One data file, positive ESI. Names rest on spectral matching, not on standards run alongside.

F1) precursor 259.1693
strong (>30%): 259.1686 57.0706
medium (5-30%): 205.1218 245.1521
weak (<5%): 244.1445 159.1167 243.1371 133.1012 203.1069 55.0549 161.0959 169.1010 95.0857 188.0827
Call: The ion is C17H23O2+. Estimated probability 1.00. Retention 9 s.
Peaks: 55.0549 C4H7+; 57.0706 C4H9+; 95.0857 C7H11+; 133.1012 C10H13+; 159.1167 C12H15+; 161.0959 C11H13O+ loss of C6H10O; 169.1010 C13H13+ loss of C4H10O2; 203.1069 C13H15O2+ loss of C4H8; 259.1686 C17H23O2+ (precursor)

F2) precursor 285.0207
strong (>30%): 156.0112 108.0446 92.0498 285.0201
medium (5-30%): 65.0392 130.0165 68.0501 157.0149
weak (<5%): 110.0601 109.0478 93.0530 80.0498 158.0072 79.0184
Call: [M+H]+, C10H9ClN4O2S, c1cc(S(=O)(=O)Nc2ccc(Cl)nn2)ccc1N, Sulfachloropyridazine [level 2] The isomer Sulfaclozine (Nc1ccc(S(=O)(=O)Nc2cncc(Cl)n2)cc1) fits about as well. Class: Benzenoids > Benzene and substituted derivatives. Retention 25 s.
Peaks: 65.0392 C5H5+; 68.0501 C4H6N+; 79.0184 C5H3O+; 80.0498 C5H6N+; 92.0498 C6H6N+; 108.0446 C6H6NO+; 110.0601 C6H8NO+; 130.0165 C4H5ClN3+; 156.0112 C6H6NO2S+; 285.0201 C10H10ClN4O2S+ (precursor)

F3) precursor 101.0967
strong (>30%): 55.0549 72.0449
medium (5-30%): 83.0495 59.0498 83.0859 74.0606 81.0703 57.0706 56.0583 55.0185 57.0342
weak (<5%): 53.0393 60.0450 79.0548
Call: C6H13O+; most likely C6H12O as [M+H]+. No structure assigned. Estimated probability 0.93. Retention 11 s.
Peaks: 53.0393 C4H5+ loss of C2H8O; 55.0549 C4H7+ loss of C2H6O; 57.0342 C3H5O+ loss of C3H8; 57.0706 C4H9+ loss of C2H4O; 59.0498 C3H7O+ loss of C3H6; 83.0859 C6H11+ loss of H2O
Candidates for C6H12O [M+H]+, with the chance of each: 3-Hexen-1-ol, CCC=CCCO: 27%; 1-hexen-3-ol, C=CC(O)CCC: 7%; Methyl isobutyl ketone, CC(=O)CC(C)C: 6%; 3-Methyl-1-penten-3-ol, C=CC(C)(O)CC: 5%; something else: 55%

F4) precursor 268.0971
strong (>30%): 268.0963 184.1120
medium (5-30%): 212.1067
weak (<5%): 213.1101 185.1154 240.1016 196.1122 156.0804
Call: The ion is C16H14NO3+. Class: Coumarins and derivatives. Possibly formed in the source. Estimated probability 0.99. Retention 37 s.
Peaks: 184.1120 C13H14N+ loss of C3O3; 212.1067 C14H14NO+ loss of C2O2; 268.0963 C16H14NO3+ (precursor)

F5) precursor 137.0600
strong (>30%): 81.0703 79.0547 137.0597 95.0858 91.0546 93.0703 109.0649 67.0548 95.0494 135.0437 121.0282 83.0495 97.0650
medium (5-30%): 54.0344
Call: The ion is C8H9O2+. Estimated probability 0.98. Retention 8 s.
Peaks: 67.0548 C5H7+ loss of C3H2O2; 79.0547 C6H7+ loss of C2H2O2; 81.0703 C6H9+ loss of C2O2; 83.0495 C5H7O+ loss of C3H2O; 91.0546 C7H7+ loss of CH2O2; 93.0703 C7H9+ loss of CO2; 95.0494 C6H7O+ loss of C2H2O; 109.0649 C7H9O+ loss of CO; 121.0282 C7H5O2+ loss of CH4; 137.0597 C8H9O2+ (precursor)

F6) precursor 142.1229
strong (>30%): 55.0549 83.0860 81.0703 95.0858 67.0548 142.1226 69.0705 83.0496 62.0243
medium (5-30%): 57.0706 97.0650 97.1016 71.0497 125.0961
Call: The ion is C8H16NO+. Estimated probability 1.00. Retention 9 s.
Peaks: 55.0549 C4H7+ loss of C4H9NO; 57.0706 C4H9+ loss of C4H7NO; 67.0548 C5H7+ loss of C3H9NO; 69.0705 C5H9+ loss of C3H7NO; 71.0497 C4H7O+ loss of C4H9N; 81.0703 C6H9+ loss of C2H7NO; 83.0496 C5H7O+ loss of C3H9N; 83.0860 C6H11+ loss of C2H5NO; 95.0858 C7H11+ loss of CH5NO; 97.0650 C6H9O+ loss of C2H7N; 97.1016 C7H13+ loss of CH3NO; 125.0961 C8H13O+ loss of NH3; 142.1226 C8H16NO+ (precursor)

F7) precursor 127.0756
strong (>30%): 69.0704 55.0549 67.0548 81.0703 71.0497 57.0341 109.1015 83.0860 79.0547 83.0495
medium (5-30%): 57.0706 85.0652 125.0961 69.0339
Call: C7H11O2+; most likely C7H10O2 as [M+H]+. No structure assigned. Estimated probability 0.95. Retention 8 s.
Peaks: 55.0549 C4H7+ loss of C3H4O2; 57.0341 C3H5O+ loss of C4H6O; 57.0706 C4H9+ loss of C3H2O2; 67.0548 C5H7+ loss of C2H4O2; 69.0339 C4H5O+ loss of C3H6O; 69.0704 C5H9+ loss of C2H2O2; 71.0497 C4H7O+ loss of C3H4O; 79.0547 C6H7+ loss of CH4O2; 81.0703 C6H9+ loss of CH2O2; 83.0495 C5H7O+ loss of C2H4O; 83.0860 C6H11+ loss of CO2; 85.0652 C5H9O+ loss of C2H2O

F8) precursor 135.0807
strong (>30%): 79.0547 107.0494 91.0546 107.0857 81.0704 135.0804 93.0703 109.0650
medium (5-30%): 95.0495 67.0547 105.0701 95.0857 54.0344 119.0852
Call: The ion is C9H11O+. Estimated probability 1.00. Retention 8 s.
Peaks: 67.0547 C5H7+ loss of C4H4O; 79.0547 C6H7+ loss of C3H4O; 81.0704 C6H9+ loss of C3H2O; 91.0546 C7H7+ loss of C2H4O; 93.0703 C7H9+ loss of C2H2O; 95.0495 C6H7O+ loss of C3H4; 105.0701 C8H9+ loss of CH2O; 107.0494 C7H7O+ loss of C2H4; 107.0857 C8H11+ loss of CO; 109.0650 C7H9O+ loss of C2H2; 135.0804 C9H11O+ (precursor)

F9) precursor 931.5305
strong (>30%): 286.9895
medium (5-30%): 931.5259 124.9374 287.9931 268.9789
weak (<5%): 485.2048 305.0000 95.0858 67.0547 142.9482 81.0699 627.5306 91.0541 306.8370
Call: Unknown. Retention 31 s.

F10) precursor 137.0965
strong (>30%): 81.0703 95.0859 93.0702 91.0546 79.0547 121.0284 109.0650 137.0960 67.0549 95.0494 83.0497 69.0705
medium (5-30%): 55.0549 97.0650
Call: The ion is C9H13O+. Estimated probability 1.00. Retention 10 s.
Peaks: 55.0549 C4H7+ loss of C5H6O; 67.0549 C5H7+ loss of C4H6O; 69.0705 C5H9+ loss of C4H4O; 79.0547 C6H7+ loss of C3H6O; 81.0703 C6H9+ loss of C3H4O; 83.0497 C5H7O+ loss of C4H6; 91.0546 C7H7+ loss of C2H6O; 93.0702 C7H9+ loss of C2H4O; 95.0494 C6H7O+ loss of C3H6; 95.0859 C7H11+ loss of C2H2O; 97.0650 C6H9O+ loss of C3H4; 109.0650 C7H9O+ loss of C2H4; 137.0960 C9H13O+ (precursor)

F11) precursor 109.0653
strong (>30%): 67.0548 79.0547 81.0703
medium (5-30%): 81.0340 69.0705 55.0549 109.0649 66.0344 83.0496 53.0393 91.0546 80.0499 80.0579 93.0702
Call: The ion is C7H9O+. Estimated probability 1.00. Possibly an in-source product of F5. Retention 8 s.
Peaks: 53.0393 C4H5+ loss of C3H4O; 55.0549 C4H7+ loss of C3H2O; 67.0548 C5H7+ loss of C2H2O; 79.0547 C6H7+ loss of CH2O; 81.0340 C5H5O+ loss of C2H4; 81.0703 C6H9+ loss of CO; 83.0496 C5H7O+ loss of C2H2; 91.0546 C7H7+ loss of H2O; 109.0649 C7H9O+ (precursor)

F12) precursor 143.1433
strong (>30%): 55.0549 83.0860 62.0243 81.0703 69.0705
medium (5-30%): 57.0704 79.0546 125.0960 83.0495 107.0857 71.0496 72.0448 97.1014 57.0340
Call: C9H19O+; most likely C9H18O as [M+H]+. No structure assigned. Estimated probability 0.92. Retention 11 s.
Peaks: 55.0549 C4H7+ loss of C5H12O; 57.0340 C3H5O+ loss of C6H14; 57.0704 C4H9+ loss of C5H10O; 69.0705 C5H9+ loss of C4H10O; 71.0496 C4H7O+ loss of C5H12; 81.0703 C6H9+ loss of C3H10O; 83.0860 C6H11+ loss of C3H8O; 97.1014 C7H13+ loss of C2H6O

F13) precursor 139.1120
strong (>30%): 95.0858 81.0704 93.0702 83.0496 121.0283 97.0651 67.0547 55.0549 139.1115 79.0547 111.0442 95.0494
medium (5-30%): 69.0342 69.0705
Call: The ion is C9H15O+. Estimated probability 1.00. Retention 6 s.
Peaks: 55.0549 C4H7+ loss of C5H8O; 67.0547 C5H7+ loss of C4H8O; 69.0342 C4H5O+ loss of C5H10; 69.0705 C5H9+ loss of C4H6O; 79.0547 C6H7+ loss of C3H8O; 81.0704 C6H9+ loss of C3H6O; 83.0496 C5H7O+ loss of C4H8; 93.0702 C7H9+ loss of C2H6O; 95.0494 C6H7O+ loss of C3H8; 95.0858 C7H11+ loss of C2H4O; 97.0651 C6H9O+ loss of C3H6; 139.1115 C9H15O+ (precursor)

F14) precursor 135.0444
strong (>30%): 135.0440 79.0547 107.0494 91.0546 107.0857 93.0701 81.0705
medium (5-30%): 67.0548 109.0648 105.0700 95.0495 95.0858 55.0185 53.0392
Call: The ion is C8H7O2+. Estimated probability 1.00. Retention 10 s.
Peaks: 53.0392 C4H5+ loss of C4H2O2; 55.0185 C3H3O+ loss of C5H4O; 79.0547 C6H7+ loss of C2O2; 91.0546 C7H7+ loss of CO2; 107.0494 C7H7O+ loss of CO; 135.0440 C8H7O2+ (precursor)

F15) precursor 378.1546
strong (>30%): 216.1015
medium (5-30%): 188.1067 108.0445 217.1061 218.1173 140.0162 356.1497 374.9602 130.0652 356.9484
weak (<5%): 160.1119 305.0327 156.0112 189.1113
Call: The ion is C19H24NO7+. Estimated probability 0.98. Retention 22 s.
Peaks: 108.0445 C6H6NO+; 130.0652 C9H8N+; 160.1119 C11H14N+; 188.1067 C12H14NO+; 216.1015 C13H14NO2+; 218.1173 C13H16NO2+

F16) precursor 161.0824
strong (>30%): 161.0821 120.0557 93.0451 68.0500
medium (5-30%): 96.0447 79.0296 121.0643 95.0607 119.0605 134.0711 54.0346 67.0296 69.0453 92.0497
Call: The ion is C8H9N4+. Estimated probability 1.00. Retention 12 s.
Peaks: 54.0346 C3H4N+; 67.0296 C3H3N2+ loss of C5H6N2; 68.0500 C4H6N+ loss of C4H3N3; 69.0453 C3H5N2+ loss of C5H4N2; 79.0296 C4H3N2+ loss of C4H6N2; 92.0497 C6H6N+ loss of C2H3N3; 93.0451 C5H5N2+ loss of C3H4N2; 95.0607 C5H7N2+ loss of C3H2N2; 119.0605 C7H7N2+ loss of CH2N2; 120.0557 C6H6N3+ loss of C2H3N; 121.0643 C6H7N3+•; 134.0711 C7H8N3+ loss of HCN; 161.0821 C8H9N4+ (precursor)

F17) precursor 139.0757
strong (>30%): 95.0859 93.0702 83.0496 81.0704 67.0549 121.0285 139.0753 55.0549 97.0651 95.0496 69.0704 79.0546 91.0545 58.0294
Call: The ion is C8H11O2+. Estimated probability 1.00. Retention 7 s.
Peaks: 55.0549 C4H7+ loss of C4H4O2; 67.0549 C5H7+ loss of C3H4O2; 69.0704 C5H9+ loss of C3H2O2; 79.0546 C6H7+ loss of C2H4O2; 81.0704 C6H9+ loss of C2H2O2; 83.0496 C5H7O+ loss of C3H4O; 91.0545 C7H7+ loss of CH4O2; 93.0702 C7H9+ loss of CH2O2; 95.0496 C6H7O+ loss of C2H4O; 95.0859 C7H11+ loss of CO2; 97.0651 C6H9O+ loss of C2H2O; 139.0753 C8H11O2+ (precursor)

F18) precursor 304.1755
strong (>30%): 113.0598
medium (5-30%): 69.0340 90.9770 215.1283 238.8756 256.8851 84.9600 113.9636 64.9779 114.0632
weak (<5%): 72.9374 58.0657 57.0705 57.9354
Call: C14H26NO6+; most likely C14H22O6 as [M+NH4]+. No structure assigned. Estimated probability 0.94. Retention 33 s.
Peaks: 69.0340 C4H5O+; 113.0598 C6H9O2+; 215.1283 C11H19O4+ loss of C3H7NO2
Candidates for C14H22O6 [M+NH4]+, with the chance of each: C=C(C)C(=O)OCCOCCOCCOC(=O)C(=C)C: 32%; something else: 68%

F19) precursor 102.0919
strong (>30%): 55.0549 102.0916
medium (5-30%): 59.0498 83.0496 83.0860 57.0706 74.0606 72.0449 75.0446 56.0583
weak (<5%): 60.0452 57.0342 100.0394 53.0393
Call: The ion is C5H12NO+. Estimated probability 1.00. Retention 7 s.
Peaks: 55.0549 C4H7+ loss of CH5NO; 57.0706 C4H9+ loss of CH3NO; 59.0498 C3H7O+ loss of C2H5N; 60.0452 C2H6NO+ loss of C3H6; 72.0449 C3H6NO+ loss of C2H6; 74.0606 C3H8NO+ loss of C2H4; 102.0916 C5H12NO+ (precursor)

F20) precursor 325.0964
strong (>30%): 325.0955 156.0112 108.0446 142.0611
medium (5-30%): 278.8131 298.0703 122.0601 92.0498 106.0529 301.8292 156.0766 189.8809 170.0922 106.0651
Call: C13H17N4O4S+; most likely C13H16N4O4S as [M+H]+. No structure assigned. Class: Benzene and substituted derivatives. Estimated probability 0.93. Retention 23 s.
Peaks: 92.0498 C6H6N+; 106.0529 C6H6N2+•; 106.0651 C7H8N+; 108.0446 C6H6NO+; 122.0601 C7H8NO+; 142.0611 C5H8N3O2+; 156.0112 C6H6NO2S+; 156.0766 C6H10N3O2+; 170.0922 C7H12N3O2+; 325.0955 C13H17N4O4S+ (precursor)

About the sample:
Mass spectrometer: Q Exactive Plus
Method: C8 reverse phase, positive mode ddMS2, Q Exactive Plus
Run type: standard
Study: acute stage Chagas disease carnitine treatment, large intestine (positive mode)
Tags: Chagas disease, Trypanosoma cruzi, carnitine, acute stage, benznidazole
